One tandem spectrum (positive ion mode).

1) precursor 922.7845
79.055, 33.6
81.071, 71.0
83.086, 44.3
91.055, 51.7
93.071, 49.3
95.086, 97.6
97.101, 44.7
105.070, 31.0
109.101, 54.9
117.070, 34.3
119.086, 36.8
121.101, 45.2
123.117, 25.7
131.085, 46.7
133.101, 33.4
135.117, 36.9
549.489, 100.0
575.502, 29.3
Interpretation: Likely formula C59H100O6 ([M+NH4]+, ion C59H104NO6+). Likely class: Glycerolipids. Elutes at 1828 s.
Fragment ions: m/z 79.055 C6H7+; m/z 81.071 C6H9+; m/z 83.086 C6H11+; m/z 91.055 C7H7+; m/z 93.071 C7H9+; m/z 95.086 C7H11+; m/z 97.101 C7H13+; m/z 105.070 C8H9+; m/z 109.101 C8H13+; m/z 117.070 C9H9+; m/z 119.086 C9H11+; m/z 121.101 C9H13+; m/z 123.117 C9H15+; m/z 131.085 C10H11+; m/z 133.101 C10H13+; m/z 135.117 C10H15+; m/z 549.489 C35H65O4+

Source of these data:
Sample origin: Homo sapiens
Instrument: Exactive (Thermo Scientific)
Run details: treatment: untreated control; material: hepatoma cells; extract: chloroform/methanol; strain: HepG2
Title: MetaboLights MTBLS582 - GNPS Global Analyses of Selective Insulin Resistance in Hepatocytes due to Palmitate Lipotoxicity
Keywords: Homo sapiens
